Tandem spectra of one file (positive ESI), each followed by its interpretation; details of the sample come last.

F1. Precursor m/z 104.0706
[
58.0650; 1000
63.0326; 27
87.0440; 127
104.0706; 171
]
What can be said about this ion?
Ion formula C4H10NO2+; adduct and structure open. Estimated probability 1.00. Eluted at 410 s. Energy setting: 35.
Peaks: 58.0650 = C3H8N+ (loss of CH2O2) | 87.0440 = C4H7O2+ (loss of NH3) | 104.0706 = C4H10NO2+ precursor

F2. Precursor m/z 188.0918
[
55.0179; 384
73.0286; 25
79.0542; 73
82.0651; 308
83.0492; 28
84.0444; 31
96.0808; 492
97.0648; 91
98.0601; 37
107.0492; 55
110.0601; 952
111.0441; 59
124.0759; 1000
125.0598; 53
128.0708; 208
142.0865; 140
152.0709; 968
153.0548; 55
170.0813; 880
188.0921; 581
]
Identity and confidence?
C8H14NO4+; most likely C8H13NO4 as [M+H]+. No structure assigned. Estimated probability 0.73. Eluted at 410 s. Energy setting: 35.
Possible structures for C8H13NO4 [M+H]+ (probability): N=C(CCCC(=O)O)CCC(=O)O (in silico): 11% | not listed: 89%
Peaks: 55.0179 = C3H3O+ | 79.0542 = C6H7+ | 82.0651 = C5H8N+ | 96.0808 = C6H10N+ (loss of C2H4O4) | 97.0648 = C6H9O+ (loss of C2H5NO3) | 107.0492 = C7H7O+ (loss of CH7NO3) | 110.0601 = C6H8NO+ (loss of C2H6O3) | 111.0441 = C6H7O2+ (loss of C2H7NO2) | 124.0759 = C7H10NO+ (loss of CH2O2 + H2O) | 125.0598 = C7H9O2+ (loss of CH5NO2) | 128.0708 = C6H10NO2+ (loss of C2H4O2) | 142.0865 = C7H12NO2+ (loss of CH2O2) | 152.0709 = C8H10NO2+ (loss of 2 H2O) | 153.0548 = C8H9O3+ (loss of H2O + NH3) | 170.0813 = C8H12NO3+ (loss of H2O) | 188.0921 = C8H14NO4+ precursor

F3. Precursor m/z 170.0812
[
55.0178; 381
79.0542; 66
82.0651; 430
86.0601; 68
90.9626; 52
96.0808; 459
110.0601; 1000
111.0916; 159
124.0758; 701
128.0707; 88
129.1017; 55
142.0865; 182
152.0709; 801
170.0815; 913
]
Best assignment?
Ion formula C8H12NO3+; adduct and structure open. Estimated probability 1.00. Eluted at 411 s. Energy setting: 35.
Peaks: 55.0178 = C3H3O+ | 79.0542 = C6H7+ (loss of C2H5NO3) | 82.0651 = C5H8N+ (loss of C3H4O3) | 86.0601 = C4H8NO+ (loss of C4H4O2) | 96.0808 = C6H10N+ (loss of C2H2O3) | 110.0601 = C6H8NO+ (loss of C2H4O2) | 124.0758 = C7H10NO+ (loss of CH2O2) | 128.0707 = C6H10NO2+ (loss of C2H2O) | 142.0865 = C7H12NO2+ (loss of CO) | 152.0709 = C8H10NO2+ (loss of H2O) | 170.0815 = C8H12NO3+ precursor

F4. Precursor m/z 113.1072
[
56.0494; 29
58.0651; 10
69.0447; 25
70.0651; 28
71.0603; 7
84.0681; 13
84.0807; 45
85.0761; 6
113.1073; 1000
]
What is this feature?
1,4-Diazabicyclo[2.2.2]octane, C6H12N2, [M+H]+, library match (level 2). SMILES N12CCN(CC1)CC2. Eluted at 412 s. Energy setting: 35.
Peaks: 56.0494 = C3H6N+ (loss of C3H7N) | 58.0651 = C3H8N+ (loss of C3H5N) | 70.0651 = C4H8N+ (loss of C2H5N) | 84.0807 = C5H10N+ (loss of CH3N) | 113.1073 = C6H13N2+ precursor

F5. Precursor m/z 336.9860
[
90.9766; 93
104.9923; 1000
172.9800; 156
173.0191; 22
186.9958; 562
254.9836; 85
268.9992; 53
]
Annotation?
Unknown. Eluted at 420 s. Energy setting: 35.

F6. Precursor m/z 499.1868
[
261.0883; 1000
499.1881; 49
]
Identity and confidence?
[2M+Na]+ of C8H18N2O4S: 4-(2-Hydroxyethyl)-1-piperazineethanesulfonic acid, O=S(=O)(O)CCN1CCN(CCO)CC1. Another ion of the same compound would help confirm this. Estimated probability 0.91. Eluted at 437 s. Energy setting: 35.

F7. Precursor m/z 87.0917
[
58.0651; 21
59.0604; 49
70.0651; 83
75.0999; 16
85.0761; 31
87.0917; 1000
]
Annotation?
Ion formula C4H11N2+; adduct and structure open. Estimated probability 1.00. Eluted at 438 s. Energy setting: 35.
Peaks: 58.0651 = C3H8N+ (loss of CH3N) | 59.0604 = C2H7N2+ (loss of C2H4) | 70.0651 = C4H8N+ (loss of NH3) | 87.0917 = C4H11N2+ precursor

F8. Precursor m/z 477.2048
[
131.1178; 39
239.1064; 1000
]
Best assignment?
Ion formula C16H37N4O8S2+; adduct and structure open. Estimated probability 0.95. Eluted at 440 s. Energy setting: 35.

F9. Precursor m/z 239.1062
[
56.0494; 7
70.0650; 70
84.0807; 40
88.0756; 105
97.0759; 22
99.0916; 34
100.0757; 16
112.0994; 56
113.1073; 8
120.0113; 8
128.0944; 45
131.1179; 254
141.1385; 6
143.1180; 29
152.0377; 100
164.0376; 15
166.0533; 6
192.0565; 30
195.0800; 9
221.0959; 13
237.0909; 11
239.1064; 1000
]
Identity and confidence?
Putatively 4-(2-Hydroxyethyl)-1-piperazineethanesulfonic acid (C8H18N2O4S, [M+H]+): O=S(=O)(O)CCN1CCN(CCO)CC1. Eluted at 441 s. Energy setting: 35.
Peaks: 70.0650 = C4H8N+ | 84.0807 = C5H10N+ | 88.0756 = C4H10NO+ | 97.0759 = C5H9N2+ | 99.0916 = C5H11N2+ | 100.0757 = C5H10NO+ | 131.1179 = C6H15N2O+ (*N1CCN(CCO)CC1) | 143.1180 = C7H15N2O+ (*CN1CCN(CCO)CC1) | 152.0377 = C4H10NO3S+ (loss of C4H9NO) | 164.0376 = C5H10NO3S+ (loss of C3H9NO) | 195.0800 = C6H15N2O3S+ (loss of C2H4O) | 221.0959 = C8H17N2O3S+ (loss of H2O) | 239.1064 = C8H19N2O4S+ precursor

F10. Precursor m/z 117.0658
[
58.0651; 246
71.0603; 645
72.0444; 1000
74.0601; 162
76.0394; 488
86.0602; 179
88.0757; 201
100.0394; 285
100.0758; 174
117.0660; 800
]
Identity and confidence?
Ion formula C4H9N2O2+; adduct and structure open. Estimated probability 1.00. Eluted at 444 s. Energy setting: 35.
Peaks: 58.0651 = C3H8N+ (loss of CHNO2) | 71.0603 = C3H7N2+ (loss of CH2O2) | 72.0444 = C3H6NO+ (loss of CH3NO) | 74.0601 = C3H8NO+ (loss of HNCO) | 76.0394 = C2H6NO2+ (loss of C2H3N) | 100.0394 = C4H6NO2+ (loss of NH3) | 117.0660 = C4H9N2O2+ precursor

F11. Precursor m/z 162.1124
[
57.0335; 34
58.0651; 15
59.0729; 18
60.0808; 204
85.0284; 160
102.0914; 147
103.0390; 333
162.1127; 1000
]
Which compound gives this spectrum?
Ion formula C7H16NO3+; adduct and structure open. Estimated probability 1.00. Eluted at 454 s. Energy setting: 35.
Peaks: 57.0335 = C3H5O+ | 58.0651 = C3H8N+ | 60.0808 = C3H10N+ | 85.0284 = C4H5O2+ (loss of C3H11NO) | 102.0914 = C5H12NO+ (loss of C2H4O2) | 103.0390 = C4H7O3+ (loss of C3H9N) | 162.1127 = C7H16NO3+ precursor

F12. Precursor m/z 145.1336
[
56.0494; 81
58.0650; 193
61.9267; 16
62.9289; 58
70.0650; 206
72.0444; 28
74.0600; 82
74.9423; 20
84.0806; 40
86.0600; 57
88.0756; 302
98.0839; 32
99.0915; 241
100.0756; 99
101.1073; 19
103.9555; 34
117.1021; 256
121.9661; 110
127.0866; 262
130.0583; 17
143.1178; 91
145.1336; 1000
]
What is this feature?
C7H17N2O+; most likely C7H16N2O as [M+H]+. No structure assigned. Estimated probability 0.99. Eluted at 459 s. Energy setting: 35.
Possible structures for C7H16N2O [M+H]+ (probability): 2-(4-methylpiperazin-1-yl)ethanol, CN1CCN(CCO)CC1: 50% | 2-(1,4-diazepan-1-yl)ethanol, OCCN1CCCNCC1: 9% | not listed: 41%
Peaks: 56.0494 = C3H6N+ (loss of C4H11NO) | 58.0650 = C3H8N+ (loss of C4H9NO) | 70.0650 = C4H8N+ (loss of C3H9NO) | 72.0444 = C3H6NO+ (loss of C4H11N) | 74.0600 = C3H8NO+ (loss of C4H9N) | 84.0806 = C5H10N+ (loss of C2H7NO) | 86.0600 = C4H8NO+ (loss of C3H9N) | 88.0756 = C4H10NO+ (loss of C3H7N) | 99.0915 = C5H11N2+ (loss of C2H6O) | 100.0756 = C5H10NO+ (loss of C2H7N) | 101.1073 = C5H13N2+ (loss of C2H4O) | 117.1021 = C5H13N2O+ (loss of C2H4) | 145.1336 = C7H17N2O+ precursor

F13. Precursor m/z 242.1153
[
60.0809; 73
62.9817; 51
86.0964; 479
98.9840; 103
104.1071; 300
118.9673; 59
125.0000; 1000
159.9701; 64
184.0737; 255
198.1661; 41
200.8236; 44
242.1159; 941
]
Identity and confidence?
Ion formula C8H21NO5P+; adduct and structure open. Estimated probability 0.99. Eluted at 460 s. Energy setting: 35.
Possible structures (probability): C[N+](C)(C)CCOP(=O)(O)OCCCO as [M]+: 30% | CC(O)COP(=O)([O-])OCC[N+](C)(C)C as [M+H]+ (in silico): 11% | not listed: 59%
Peaks: 60.0809 = C3H10N+ | 86.0964 = C5H12N+ | 98.9840 = H4O4P+ | 104.1071 = C5H14NO+ | 125.0000 = C2H6O4P+ | 184.0737 = C5H15NO4P+ (loss of C3H6O) | 242.1159 = C8H21NO5P+ precursor

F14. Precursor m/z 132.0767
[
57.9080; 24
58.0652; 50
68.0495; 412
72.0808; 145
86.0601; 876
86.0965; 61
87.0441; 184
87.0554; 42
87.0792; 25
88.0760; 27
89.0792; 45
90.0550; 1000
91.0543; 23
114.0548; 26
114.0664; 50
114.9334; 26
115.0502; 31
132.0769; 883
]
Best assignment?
[M+H]+, C4H9N3O2, CN(CC(=O)O)C(=N)N, Creatine [level 2]. Eluted at 460 s. Energy setting: 35.
Peaks: 58.0652 = C3H8N+ (loss of CH2N2O2) | 87.0554 = C3H7N2O+ (loss of CH3NO) | 90.0550 = C3H8NO2+ (loss of CH2N2) | 114.0664 = C4H8N3O+ (loss of H2O) | 115.0502 = C4H7N2O2+ (loss of NH3) | 132.0769 = C4H10N3O2+ precursor

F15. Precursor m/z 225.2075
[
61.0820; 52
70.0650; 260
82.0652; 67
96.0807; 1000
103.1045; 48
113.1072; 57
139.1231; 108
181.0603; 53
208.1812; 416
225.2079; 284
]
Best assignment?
C12H25N4+; most likely C12H24N4 as [M+H]+. No structure assigned. Estimated probability 0.89. Eluted at 473 s. Energy setting: 35.
Possible structures for C12H24N4 [M+H]+ (probability): CC1CC2NC(C)NC3NC(C)CC(N1)C23: 18% | 5,12-dimethyl-1,4,8,11-tetrazacyclotetradeca-4,11-diene, CC1=NCCNCCC(C)=NCCNCC1: 8% | CC1CC2NC(C)CC3NC(C)CC(N1)N32: 7% | not listed: 67%
Peaks: 70.0650 = C4H8N+ | 82.0652 = C5H8N+ | 96.0807 = C6H10N+ | 113.1072 = C6H13N2+ | 139.1231 = C8H15N2+ (loss of C4H10N2) | 208.1812 = C12H22N3+ (loss of NH3) | 225.2079 = C12H25N4+ precursor

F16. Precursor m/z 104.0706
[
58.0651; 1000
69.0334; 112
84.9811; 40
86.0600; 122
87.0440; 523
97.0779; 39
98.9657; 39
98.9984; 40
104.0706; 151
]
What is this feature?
Ion formula C4H10NO2+; adduct and structure open. Estimated probability 1.00. Eluted at 474 s. Energy setting: 35.
Peaks: 58.0651 = C3H8N+ (loss of CH2O2) | 69.0334 = C4H5O+ (loss of H2O + NH3) | 86.0600 = C4H8NO+ (loss of H2O) | 87.0440 = C4H7O2+ (loss of NH3) | 104.0706 = C4H10NO2+ precursor

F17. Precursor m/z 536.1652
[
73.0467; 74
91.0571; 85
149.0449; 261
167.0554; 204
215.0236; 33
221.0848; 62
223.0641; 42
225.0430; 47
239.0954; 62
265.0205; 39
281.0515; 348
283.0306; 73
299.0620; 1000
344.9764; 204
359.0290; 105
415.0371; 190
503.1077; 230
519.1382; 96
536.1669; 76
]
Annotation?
Unassigned. Eluted at 481 s. Energy setting: 35.

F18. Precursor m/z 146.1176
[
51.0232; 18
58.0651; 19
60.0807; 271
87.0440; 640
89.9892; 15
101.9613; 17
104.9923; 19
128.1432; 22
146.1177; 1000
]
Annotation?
Ion formula C7H16NO2+; adduct and structure open. Estimated probability 1.00. Eluted at 482 s. Energy setting: 35.
Peaks: 60.0807 = C3H10N+ (loss of C4H6O2) | 87.0440 = C4H7O2+ (loss of C3H9N) | 146.1177 = C7H16NO2+ precursor

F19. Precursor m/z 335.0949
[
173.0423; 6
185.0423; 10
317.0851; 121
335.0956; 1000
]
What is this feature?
C11H20NaO10+; most likely C11H20O10 as [M+Na]+. No structure assigned. Estimated probability 0.99. Eluted at 484 s. Energy setting: 35.
Possible structures for C11H20O10 [M+Na]+ (probability): Gaxilose, O=CC(O)C(O)C(CO)OC1OC(CO)C(O)C(O)C1O: 26% | Galactose-beta-1,4-xylose, OCC1OC(OC2COC(O)C(O)C2O)C(O)C(O)C1O: 10% | O=CC(O)C(O)C(O)COC1OC(CO)C(O)C(O)C1O: 6% | 2-O-b-Galactopyranosyl-xylose, OCC1OC(OC2C(O)OCC(O)C2O)C(O)C(O)C1O: 5% | beta-Gal-(1->3)-Ara, OCC1OC(OC2C(O)COC(O)C2O)C(O)C(O)C1O: 5% | not listed: 48%
Peaks: 173.0423 = C5H10NaO5+ | 185.0423 = C6H10NaO5+ | 317.0851 = C11H18NaO9+ (loss of H2O) | 335.0956 = C11H20NaO10+ precursor

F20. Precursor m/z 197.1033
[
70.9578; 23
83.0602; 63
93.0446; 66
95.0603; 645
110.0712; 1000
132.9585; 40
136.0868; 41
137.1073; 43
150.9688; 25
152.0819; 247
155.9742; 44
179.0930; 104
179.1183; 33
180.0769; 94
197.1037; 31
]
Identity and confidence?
C8H13N4O2+; most likely C8H12N4O2 as [M+H]+. No structure assigned. Estimated probability 0.88. Eluted at 491 s. Energy setting: 35.
Possible structures for C8H12N4O2 [M+H]+ (probability): 2-acetamido-3-(1H-imidazol-5-yl)propanamide, CC(=O)NC(Cc1cnc[nH]1)C(N)=O: 43% | N-acetyl-2-amino-3-(1H-imidazol-5-yl)propanamide, CC(=O)NC(=O)C(N)Cc1cnc[nH]1: 32% | not listed: 25%
Peaks: 83.0602 = C4H7N2+ | 93.0446 = C5H5N2+ | 95.0603 = C5H7N2+ | 110.0712 = C5H8N3+ (loss of C3H5NO2) | 136.0868 = C7H10N3+ (loss of CH3NO2) | 152.0819 = C7H10N3O+ (loss of CH3NO) | 179.0930 = C8H11N4O+ (loss of H2O) | 180.0769 = C8H10N3O2+ (loss of NH3) | 197.1037 = C8H13N4O2+ precursor

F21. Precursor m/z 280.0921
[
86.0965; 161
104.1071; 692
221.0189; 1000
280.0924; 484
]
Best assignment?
[M+Na]+ of C8H20NO6P: Glycero-3-phosphocholine, C[N+](C)(C)CCOP(=O)([O-])OCC(O)CO. Estimated probability 0.98. Eluted at 493 s. Energy setting: 35.
Possible structures for C8H20NO6P [M+Na]+ (probability): Glycero-3-phosphocholine, C[N+](C)(C)CCOP(=O)([O-])OCC(O)CO: 98% | not listed: 2%
Peaks: 86.0965 = C5H12N+ | 104.1071 = C5H14NO+ choline | 221.0189 = C5H11NaO6P+ (*CCOP(=O)([O-])OCC(O)CO) | 280.0924 = C8H20NNaO6P+ precursor

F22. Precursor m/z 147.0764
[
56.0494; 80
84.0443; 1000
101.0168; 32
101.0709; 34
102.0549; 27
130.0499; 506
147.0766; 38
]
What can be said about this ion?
C5H10N2O3, seen as [M+H]+. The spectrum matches Glutamine, N=C(O)CCC(N)C(=O)O (MSI level 2). A positional isomer or stereoisomer could give the same spectrum. Eluted at 497 s. Energy setting: 35.
Peaks: 56.0494 = C3H6N+ (loss of C2H5NO3) | 84.0443 = C4H6NO+ (loss of CH5NO2) | 101.0709 = C4H9N2O+ (loss of CH2O2) | 102.0549 = C4H8NO2+ (loss of CH3NO) | 130.0499 = C5H8NO3+ (loss of NH3) | 147.0766 = C5H11N2O3+ precursor

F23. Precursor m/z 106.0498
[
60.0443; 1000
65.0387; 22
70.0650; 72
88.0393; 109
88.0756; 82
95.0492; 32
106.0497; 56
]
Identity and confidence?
[M+H]+ of C3H7NO3: SERINE, NC(CO)C(=O)O. Estimated probability 0.91. Eluted at 498 s. Energy setting: 35.
Possible structures for C3H7NO3 [M+H]+ (probability): SERINE, NC(CO)C(=O)O: 91% | not listed: 9%
Peaks: 60.0443 = C2H6NO+ (loss of CH2O2) | 88.0393 = C3H6NO2+ (loss of H2O) | 106.0497 = C3H8NO3+ precursor

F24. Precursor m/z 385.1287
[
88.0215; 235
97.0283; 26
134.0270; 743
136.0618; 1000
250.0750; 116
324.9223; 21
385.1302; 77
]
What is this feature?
Putatively S-adenosylhomocysteine (C14H20N6O5S, [M+H]+): Nc1ncnc2c1ncn2C1OC(CSCCC(N)C(=O)O)C(O)C1O. Eluted at 503 s. Energy setting: 35.
Peaks: 88.0215 = C3H6NS+ | 97.0283 = C5H5O2+ | 134.0270 = C4H8NO2S+ (*SCCC(N)C(=O)O) | 136.0618 = C5H6N5+ protonated adenine | 385.1302 = C14H21N6O5S+ precursor

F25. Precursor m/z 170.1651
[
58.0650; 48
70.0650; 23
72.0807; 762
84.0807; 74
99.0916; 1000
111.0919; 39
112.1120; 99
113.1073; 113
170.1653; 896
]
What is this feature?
C9H20N3+; most likely C9H19N3 as [M+H]+. No structure assigned. Estimated probability 0.87. Eluted at 514 s. Energy setting: 35.
Peaks: 58.0650 = C3H8N+ | 72.0807 = C4H10N+ (loss of C5H10N2) | 84.0807 = C5H10N+ (loss of C4H10N2) | 99.0916 = C5H11N2+ (loss of C4H9N) | 112.1120 = C7H14N+ (loss of C2H6N2) | 113.1073 = C6H13N2+ (loss of C3H7N) | 170.1653 = C9H20N3+ precursor

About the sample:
Organism or sample type: Homo sapiens
Mass spectrometer: Thermo Orbitrap Fusion Lumos Tribrid
Method: HILIC positive mode
Material: pre-infusion CD19 CAR-T cells
Clinical group: leukemia
This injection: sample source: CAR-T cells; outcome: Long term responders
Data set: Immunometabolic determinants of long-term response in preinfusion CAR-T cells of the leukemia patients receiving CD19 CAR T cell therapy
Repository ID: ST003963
